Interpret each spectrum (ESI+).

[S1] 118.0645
55.0538:9 65.0381:5[C5H5+] 72.0802:17 89.0379:2 91.0535:75[C7H7+] 118.0642:100[precursor]
Call: Ion formula C8H8N+; adduct and structure open. Retention 5.0 min.

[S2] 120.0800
91.0535:16[C7H7+] 93.0692:13[C7H9+] 95.0484:26 103.0534:100[C8H7+] 105.0440:6 120.0799:66[precursor]
Call: Ion formula C8H10N+; adduct and structure open. Possibly formed in the source. Retention 5.0 min.

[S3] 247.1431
60.0804:59[C3H10N+ protonated trimethylamine] 84.9591:2 118.0644:24[C8H8N+ from *c1c[nH]c2ccccc12] 142.0644:3 143.0723:3 144.0800:21[C10H10N+] 146.0592:100[C9H8NO+] 170.0593:8[C11H8NO+] 188.0697:88[C11H10NO2+]
Call: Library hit: Hypaphorine; C14H18N2O2; [M+H]+; C[N+](C)(C)C(Cc1c[nH]c2ccccc12)C(=O)[O-]. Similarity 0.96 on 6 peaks. Retention 6.7 min.

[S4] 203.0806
56.9643:4 84.9590:4 130.0642:69[C9H8N+] 157.0750:100[C10H9N2+] 185.0699:5[C11H9N2O+] 203.0804:31[precursor]
Call: Ion formula C11H11N2O2+; adduct and structure open. Retention 6.6 min.

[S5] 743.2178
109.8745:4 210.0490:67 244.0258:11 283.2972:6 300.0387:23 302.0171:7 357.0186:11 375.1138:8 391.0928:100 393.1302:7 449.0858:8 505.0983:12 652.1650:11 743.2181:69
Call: No annotation. Retention 5.0 min.

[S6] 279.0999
56.0491:56[C3H6N+] 57.0694:13 61.0102:19[C2H5S+] 67.0536:17 69.0694:6 71.0850:9 79.0539:6 81.0693:22 84.0437:100[C4H6NO+] 84.9590:21 95.0848:18 98.9747:6 102.0540:17[C4H8NO2+] 104.0520:82[C4H10NS+] 109.1007:10 112.9899:11 130.0489:18[C5H8NO3+] 131.0006:10 133.0309:79[C5H9O2S+] 149.0105:8 149.0225:57[C8H5O3+] 150.0574:57[C5H12NO2S+] 158.9958:8 168.0645:13[C8H10NO3+] 173.0112:9 177.0059:8 216.0678:9 219.0556:8
Call: Formula C10H18N2O5S, ion [M+H]+. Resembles gamma-Glutamylmethionine (CSCCC(NC(=O)CCC(N)C(=O)O)C(=O)O) but not peak for peak; possibly an isomer. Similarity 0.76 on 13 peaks. Retention 4.8 min.

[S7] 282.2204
57.0695:3[C4H9+] 69.0691:2[C5H9+] 73.0462:3 84.9588:12 89.0108:1 91.0566:3 98.9745:3 103.0394:1 106.0653:2[C7H8N+] 116.9852:2 130.9986:1 134.0954:34[C9H12N+] 158.9964:2 170.9952:1 177.0058:1 210.1265:3[C15H16N+] 211.1341:6[C15H17N+•] 249.2491:1 267.9284:2 267.9977:6 268.9775:12 270.9929:3 282.2205:100[precursor]
Call: Ion formula C20H28N+; adduct and structure open. Retention 5.9 min.
Candidates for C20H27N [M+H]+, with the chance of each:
  N-phenyl-4-(2,4,4-trimethylpentan-2-yl)aniline, CC(C)(C)CC(C)(C)c1ccc(Nc2ccccc2)cc1: 0.14
  DBDPA, CC(C)(C)c1ccc(Nc2ccc(C(C)(C)C)cc2)cc1: 0.04
  other: 0.82

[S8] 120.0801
55.9339:24 56.0490:2 56.9643:3 65.0380:8[C5H5+] 69.9823:6 71.9512:2 72.9364:6 74.0594:2 77.0379:9[C6H5+] 80.0486:3 86.9921:2 87.9928:8 90.9470:4 91.0535:20[C7H7+] 92.0486:5[C6H6N+] 92.0567:4 93.0691:14[C7H9+] 95.0483:23 101.9490:4 103.0534:91[C8H7+] 105.0439:9 106.0033:14 110.0594:2 118.0644:3 120.0799:100[precursor]
Call: Ion formula C8H10N+; adduct and structure open. Retention 6.2 min.

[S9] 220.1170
57.0694:11[C4H9+] 59.0486:8[C3H7O+] 67.0536:7[C5H7+] 69.0692:7[C5H9+] 70.0281:8[C3H4NO+] 72.0437:19[C3H6NO+] 73.0277:4[C3H5O2+] 85.0640:13[C5H9O+] 86.0956:2[C5H12N+] 90.0541:100[C3H8NO2+] 95.0483:9[C6H7O+] 96.0798:3[C6H10N+] 98.0228:19[C4H4NO2+] 100.0385:3[C4H6NO2+] 103.0744:9[C5H11O2+ from *C(O)C(C)(C)CO] 113.0588:3[C6H9O2+] 116.0333:14[C4H6NO3+ from *C(=O)NCCC(=O)O] 124.0747:22[C7H10NO+] 142.0853:9[C7H12NO2+] 160.0955:3[C7H14NO3+ from *CNC(=O)C(O)C(C)(C)CO] 166.0853:2[C9H12NO2+] 184.0956:16[C9H14NO3+] 202.1062:17[C9H16NO4+] 220.1165:8[precursor]
Call: C9H17NO5, seen as [M+H]+. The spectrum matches pantothenic acid, CC(C)(CO)C(O)C(=O)NCCC(=O)O (MSI level 2). Retention 5.9 min.

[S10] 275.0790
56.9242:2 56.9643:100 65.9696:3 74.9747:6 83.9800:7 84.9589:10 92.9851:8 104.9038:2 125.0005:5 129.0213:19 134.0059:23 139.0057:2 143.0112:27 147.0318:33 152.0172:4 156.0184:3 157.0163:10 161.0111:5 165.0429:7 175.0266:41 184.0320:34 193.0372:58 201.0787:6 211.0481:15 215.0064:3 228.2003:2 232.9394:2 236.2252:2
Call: Unknown. Retention 6.3 min.

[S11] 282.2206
56.9642:8 57.0694:3[C4H9+] 73.0463:2 84.9589:3 95.0843:1 98.9746:2 134.0953:33[C9H12N+] 152.0044:1 158.9967:2 200.0224:3 210.1264:4[C15H16N+] 211.1339:7[C15H17N+•] 218.0317:2 249.9210:1 266.9989:2 267.9971:7 268.9774:9 270.9921:3 282.2203:100[precursor]
Call: Ion formula C20H28N+; adduct and structure open. Retention 6.3 min.
Candidates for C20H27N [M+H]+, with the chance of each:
  N-phenyl-4-(2,4,4-trimethylpentan-2-yl)aniline, CC(C)(C)CC(C)(C)c1ccc(Nc2ccccc2)cc1: 0.14
  DBDPA, CC(C)(C)c1ccc(Nc2ccc(C(C)(C)C)cc2)cc1: 0.04
  other: 0.82

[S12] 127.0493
53.0382:74[C4H5+] 54.0334:8[C3H4N+] 55.0174:100[C3H3O+] 55.0538:9[C4H7+] 56.0490:7[C3H6N+] 56.9644:3 57.0330:16[C3H5O+] 62.9285:10 67.0173:3 67.0537:3 69.0329:7[C4H5O+] 71.0485:33[C4H7O+] 79.0536:3 81.0328:46 81.0692:8 82.0280:5[C4H4NO+] 83.0120:5[C4H3O2+] 83.0484:4 84.0437:11[C4H6NO+] 85.0277:5[C4H5O2+] 97.0067:3 99.0024:5 99.0432:20 109.0275:33 109.0387:7[C5H5N2O+] 110.0228:21[C5H4NO2+] 113.0181:8 127.0493:32[precursor]
Call: Ion formula C5H7N2O2+; adduct and structure open. Retention 4.6 min.

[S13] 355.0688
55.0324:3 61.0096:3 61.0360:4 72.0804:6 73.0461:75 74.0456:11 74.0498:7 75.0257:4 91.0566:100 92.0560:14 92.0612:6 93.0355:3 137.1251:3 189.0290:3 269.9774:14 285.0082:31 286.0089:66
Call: Unknown. Retention 4.9 min.

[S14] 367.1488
85.0276:9[C4H5O2+] 130.0641:21[C9H8N+] 144.0797:44[C10H10N+] 146.0590:11[C9H8NO+] 156.0797:49[C11H10N+] 160.0747:16[C10H10NO+] 168.0797:16[C12H10N+] 170.0591:31[C11H8NO+] 182.0591:21[C12H8NO+] 184.0747:38[C12H10NO+] 188.0695:40[C11H10NO2+] 202.0851:41[C12H12NO2+] 205.0962:9 212.0695:13 228.0643:11 229.0961:47[C13H13N2O2+] 230.0800:100[C13H12NO3+] 247.1066:35 254.0799:12 258.1112:20[C15H16NO3+] 276.1221:10 284.0906:12 294.1324:8 296.0907:8 314.1013:11 332.1118:32 350.1230:13 367.1488:10[precursor]
Call: [M+H]+ of C17H22N2O7. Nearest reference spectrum 1-beta-D-Glucopyranosyl-L-tryptophan, OC1C(O)C(O)C(CO)OC1n1cc(CC(N)C(=O)O)c2ccccc21; the fit is partial, so an isomer is as likely. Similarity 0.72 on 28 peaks. Retention 4.7 min.

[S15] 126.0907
53.0382:20[C4H5+] 55.0174:4 55.0413:3 55.0538:7[C4H7+] 56.0490:13[C3H6N+] 56.9643:4 63.0224:3 68.0489:5[C4H6N+] 69.0567:7 70.0645:12[C4H8N+] 80.0488:100[C5H6N+] 81.0328:9[C5H5O+] 81.0565:3 82.0644:5[C5H8N+] 83.0722:11 84.0437:15[C4H6NO+] 84.0800:3 90.0332:2 96.0434:4 98.0592:10[C5H8NO+] 98.0954:2 108.0435:33 109.0276:3 126.0904:27[precursor]
Call: Ion formula C7H12NO+; adduct and structure open. Retention 4.9 min.

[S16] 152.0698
56.9644:2 65.0380:12[C5H5+] 79.0534:4[C6H7+] 80.0488:5[C5H6N+] 82.0644:5[C5H8N+] 87.9927:2 92.0487:17[C6H6N+] 93.0327:7[C6H5O+] 96.0436:4 96.0800:3 101.9490:8 106.0033:3 106.0643:6[C7H8N+] 107.0482:2 108.0436:2 109.0512:3 110.0592:100[C6H8NO+] 111.0432:8[C6H7O2+] 119.9595:4 120.0435:26[C7H6NO+] 124.0747:9[C7H10NO+] 134.0590:7[C8H8NO+] 152.0696:39[precursor]
Call: Ion C8H10NO2+, likely [M+H]+ of C8H9NO2; structure open. Retention 4.6 min.

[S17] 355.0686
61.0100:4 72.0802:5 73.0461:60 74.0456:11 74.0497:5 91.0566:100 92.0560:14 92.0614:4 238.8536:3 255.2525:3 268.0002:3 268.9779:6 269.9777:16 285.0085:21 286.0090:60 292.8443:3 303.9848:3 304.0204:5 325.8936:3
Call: No annotation. Retention 5.2 min.

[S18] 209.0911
74.0233:36[C2H4NO2+] 88.0389:2 91.0538:5 92.0491:2 94.0647:100[C6H8N+ from *c1ccccc1N] 99.0072:16[C4H3O3+] 104.0490:10[C7H6N+] 118.0646:48[C8H8N+] 120.0438:44[C7H6NO+ from *C(=O)c1ccccc1N] 132.0438:19[C8H6NO+] 136.0751:37[C8H10NO+ from *CC(=O)c1ccccc1N] 146.0594:92[C9H8NO+] 150.0544:18[C8H8NO2+] 163.0860:3 164.0702:3[C9H10NO2+] 166.9451:3 174.0543:34[C10H8NO2+] 192.0648:14[C10H10NO3+]
Call: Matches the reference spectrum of Kynurenine. Formula C10H12N2O3, ion [M+H]+, structure Nc1ccccc1C(=O)CC(N)C(=O)O. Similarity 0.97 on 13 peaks. Retention 4.5 min.

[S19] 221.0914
55.0539:3 56.9646:6 67.0539:5[C5H7+] 69.0695:3 73.0465:3 81.0695:5[C6H9+] 82.0284:2 84.9593:8 91.0567:7 93.0695:3 94.0646:5[C6H8N+] 95.0850:5[C7H11+] 105.0694:3 119.0850:3 130.0646:71[C9H8N+] 132.0438:48[C8H6NO+] 133.1004:2 147.0636:2 157.0755:29[C10H9N2+] 158.0594:100[C10H8NO+] 161.1323:3 175.0860:97[C10H11N2O+] 176.0690:2 186.0548:2 204.0649:3 221.0912:6[precursor]
Call: Ion C11H13N2O3+, likely [M+H]+ of C11H12N2O3; structure open. Retention 6.6 min.
Candidates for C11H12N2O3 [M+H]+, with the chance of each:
  Oxindolylalanine, NC(CC1C(=O)Nc2ccccc21)C(=O)O: 0.36
  O=C(O)C1CC2c3ccccc3NOC2N1: 0.07
  O=C(O)C1CC2(O)c3ccccc3NC2N1: 0.04
  O=C(O)C1NC2Nc3ccccc3C2C1O: 0.04
  other: 0.49

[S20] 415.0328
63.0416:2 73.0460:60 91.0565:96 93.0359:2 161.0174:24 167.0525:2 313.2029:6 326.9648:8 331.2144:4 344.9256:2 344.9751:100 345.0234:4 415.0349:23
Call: No annotation. Retention 4.4 min.

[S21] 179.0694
55.0174:9[C3H3O+] 55.0540:12[C4H7+] 56.9644:35 57.0694:27 60.9573:9 67.0537:21[C5H7+] 79.0536:33[C6H7+] 81.0329:10[C5H5O+] 81.0691:36[C6H9+] 84.9591:11 91.0535:22[C7H7+] 93.0691:14[C7H9+] 94.0405:20[C6H6O+•] 95.0484:29[C6H7O+] 95.0849:22[C7H11+] 103.0536:8[C8H7+] 105.0024:11 105.0691:35[C8H9+] 109.0639:92[C7H9O+] 119.0847:17 133.0639:51[C9H9O+] 133.1003:13 137.0587:100[C8H9O2+] 151.0741:9[C9H11O2+] 161.0582:10[C10H9O2+] 167.0545:8 169.0343:11 171.0130:11
Call: Ion formula C10H11O3+; adduct and structure open. Retention 6.4 min.

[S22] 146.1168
53.0382:13[C4H5+] 55.0538:100[C4H7+] 55.9340:12 56.0490:23[C3H6N+] 57.0330:13[C3H5O+] 58.9945:13 68.0489:12[C4H6N+] 70.0645:17[C4H8N+] 71.0485:22[C4H7O+] 72.0437:12[C3H6NO+] 72.0519:17 80.0487:13[C5H6N+] 81.0328:21 82.0644:30[C5H8N+] 83.0485:19[C5H7O+] 83.0848:79[C6H11+] 84.0437:22[C4H6NO+] 86.0593:33[C4H8NO+] 88.0208:18 91.0534:31 98.0592:12[C5H8NO+] 100.0207:20 100.0466:39 100.0749:40[C5H10NO+] 100.1112:82[C6H14N+] 110.0592:19 118.0642:46 128.0696:26
Call: Ion formula C7H16NO2+; adduct and structure open. Retention 5.9 min.

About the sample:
Species: Homo sapiens
MS platform: Orbitrap Fusion Lumos
This injection: material: plasma (NIST RM 8231 suite); method: C18 HSS T3, positive mode; extract: cold ethanol protein precipitation; group: suite 1 material A
Study: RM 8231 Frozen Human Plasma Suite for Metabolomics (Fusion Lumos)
